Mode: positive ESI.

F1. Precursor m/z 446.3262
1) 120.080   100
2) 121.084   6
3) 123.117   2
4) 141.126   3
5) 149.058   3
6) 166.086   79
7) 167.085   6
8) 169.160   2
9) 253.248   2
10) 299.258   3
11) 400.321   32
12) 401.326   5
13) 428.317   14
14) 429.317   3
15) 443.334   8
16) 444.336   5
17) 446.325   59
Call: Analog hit: 3-hydroxyhexadecanoyl phenylalanine | CCCCCCCCCCCCCC(O)CC(=O)NC(Cc1ccccc1)C(=O)O | [M+H]+ | delta +26.0157 | +C2H2. (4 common, 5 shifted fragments) Ion C27H44NO4+, neutral C27H43NO4. Treat the relationship as a lead only. tR 6.7 min.
Peak assignments: 446.325 precursor | 400.321 C26H42NO2+ (loss of CH2O2) | 166.086 C9H12NO2+ | 149.058 C9H9O2+ | 123.117 C9H15+ | 120.080 C8H10N+

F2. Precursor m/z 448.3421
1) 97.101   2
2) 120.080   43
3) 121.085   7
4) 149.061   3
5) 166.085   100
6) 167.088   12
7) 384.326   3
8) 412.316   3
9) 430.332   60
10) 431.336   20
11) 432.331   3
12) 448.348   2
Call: Ion formula C27H46NO4+; adduct and structure open. Class: Carboxylic acids and derivatives. (p = 1.00). tR 6.5 min.
Peak assignments: 166.085 C9H12NO2+ | 120.080 C8H10N+

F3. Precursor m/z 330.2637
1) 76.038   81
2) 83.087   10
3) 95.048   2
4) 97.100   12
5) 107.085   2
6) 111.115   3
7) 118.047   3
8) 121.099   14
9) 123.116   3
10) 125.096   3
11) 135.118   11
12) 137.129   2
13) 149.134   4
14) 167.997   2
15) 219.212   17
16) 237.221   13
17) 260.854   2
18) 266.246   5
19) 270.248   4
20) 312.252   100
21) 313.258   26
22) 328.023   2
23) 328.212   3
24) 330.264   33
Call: C18H35NO4, seen as [M+H]+. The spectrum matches 3-hydroxyhexadecanoyl glycine, CCCCCCCCCCCCCC(O)CC(=O)NCC(=O)O (MSI level 2). Chain isomers are possible. Belongs to Organic acids and derivatives / Carboxylic acids and derivatives. tR 6.0 min.
Peak assignments: 330.264 precursor | 312.252 C18H34NO3+ (loss of H2O) | 266.246 C17H32NO+ (loss of CH2O2 + H2O) | 237.221 C16H29O+ (loss of C2H7NO3) | 125.096 C8H13O+ | 123.116 C9H15+ | 107.085 C8H11+ | 97.100 C7H13+

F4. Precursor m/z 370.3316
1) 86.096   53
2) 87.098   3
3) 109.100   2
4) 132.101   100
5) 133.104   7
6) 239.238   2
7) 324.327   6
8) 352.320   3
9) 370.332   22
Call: Ion C22H44NO3+, likely [M+H]+ of C22H43NO3; structure open. Class: Carboxylic acids and derivatives. (p = 0.98). tR 7.5 min.
Peak assignments: 370.332 precursor | 132.101 C6H14NO2+ | 86.096 C5H12N+
Candidates for C22H43NO3 [M+H]+, with the chance of each: 30% Leu-C16:0, CCCCCCCCCCCCCCCC(=O)NC(CC(C)C)C(=O)O | 9% N-Palmitoyl isoleucine, CCCCCCCCCCCCCCCC(=O)NC(C(=O)O)C(C)CC | 61% other

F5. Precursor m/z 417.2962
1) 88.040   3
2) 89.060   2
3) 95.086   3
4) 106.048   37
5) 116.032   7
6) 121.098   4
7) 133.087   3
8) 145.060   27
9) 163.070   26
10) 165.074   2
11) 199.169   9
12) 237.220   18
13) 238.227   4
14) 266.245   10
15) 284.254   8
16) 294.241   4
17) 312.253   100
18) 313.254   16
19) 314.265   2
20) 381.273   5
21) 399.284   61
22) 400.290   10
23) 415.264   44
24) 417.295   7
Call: Ion C21H41N2O6+, likely [M+H]+ of C21H40N2O6; structure open. Class: Carboxylic acids and derivatives. (p = 0.97). tR 5.6 min.
Peak assignments: 417.295 precursor | 399.284 C21H39N2O5+ (loss of H2O) | 381.273 C21H37N2O4+ (loss of 2 H2O) | 312.253 C18H34NO3+ | 294.241 C18H32NO2+ | 266.245 C17H32NO+ | 237.220 C16H29O+ | 199.169 C12H23O2+ | 163.070 C5H11N2O4+ | 145.060 C5H9N2O3+ | 106.048 C3H8NO3+
Candidates for C21H40N2O6 [M+H]+, with the chance of each: 20% CCCCCCCCCCCCCC(O)CC(=O)NCC(=O)NC(CO)C(=O)O (in silico) | 4% CC(C)CCCCCCCCCCC(O)CC(=O)NCC(=O)NC(CO)C(=O)O (in silico) | 76% other

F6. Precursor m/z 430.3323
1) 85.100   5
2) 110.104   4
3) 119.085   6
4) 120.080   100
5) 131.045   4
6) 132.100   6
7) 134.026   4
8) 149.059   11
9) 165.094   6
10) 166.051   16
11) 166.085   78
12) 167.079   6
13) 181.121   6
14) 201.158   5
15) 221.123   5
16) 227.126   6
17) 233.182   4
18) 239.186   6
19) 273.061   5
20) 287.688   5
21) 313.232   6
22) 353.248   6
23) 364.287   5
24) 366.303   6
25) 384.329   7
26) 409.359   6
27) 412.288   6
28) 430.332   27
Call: Ion formula C27H44NO3+; adduct and structure open. (p = 0.99). tR 6.5 min.
Peak assignments: 430.332 precursor | 181.121 C11H17O2+ | 166.085 C9H12NO2+ | 149.059 C9H9O2+ | 120.080 C8H10N+ | 119.085 C9H11+ | 85.100 C6H13+

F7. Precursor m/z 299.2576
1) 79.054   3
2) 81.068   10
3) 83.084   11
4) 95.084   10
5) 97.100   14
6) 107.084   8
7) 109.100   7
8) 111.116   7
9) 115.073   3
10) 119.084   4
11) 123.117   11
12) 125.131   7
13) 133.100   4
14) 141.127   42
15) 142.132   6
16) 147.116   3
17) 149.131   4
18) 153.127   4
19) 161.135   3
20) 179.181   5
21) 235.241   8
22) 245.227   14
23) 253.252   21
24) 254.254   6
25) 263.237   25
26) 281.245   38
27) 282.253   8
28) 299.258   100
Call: Ion formula C18H35O3+; adduct and structure open. Class: Fatty Acyls. (p = 1.00). tR 6.6 min.
Peak assignments: 299.258 precursor | 281.245 C18H33O2+ (loss of H2O) | 263.237 C18H31O+ (loss of 2 H2O) | 253.252 C17H33O+ (loss of CH2O2) | 235.241 C17H31+ (loss of CH2O2 + H2O) | 153.127 C10H17O+ | 149.131 C11H17+ | 147.116 C11H15+ | 141.127 C9H17O+ | 133.100 C10H13+ | 125.131 C9H17+ | 123.117 C9H15+ | 119.084 C9H11+ | 111.116 C8H15+ | 109.100 C8H13+ | 97.100 C7H13+ | 79.054 C6H7+

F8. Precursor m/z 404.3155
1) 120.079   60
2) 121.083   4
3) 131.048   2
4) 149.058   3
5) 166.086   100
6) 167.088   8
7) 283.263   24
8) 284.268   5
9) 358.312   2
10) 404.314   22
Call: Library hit: Phe-C16:0; C25H41NO3; [M+H]+; CCCCCCCCCCCCCCCC(=O)NC(Cc1ccccc1)C(=O)O. Chain, branch and double-bond positions are not determined. tR 7.5 min.
Peak assignments: 404.314 precursor | 283.263 C18H35O2+ | 166.086 C9H12NO2+ | 149.058 C9H9O2+ | 120.079 C8H10N+

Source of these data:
Species: Homo sapiens
Instrument: maXis
Study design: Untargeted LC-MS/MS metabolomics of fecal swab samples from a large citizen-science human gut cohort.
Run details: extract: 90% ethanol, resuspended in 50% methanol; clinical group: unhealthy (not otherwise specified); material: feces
Title: AmericanGut3K dataset
Repository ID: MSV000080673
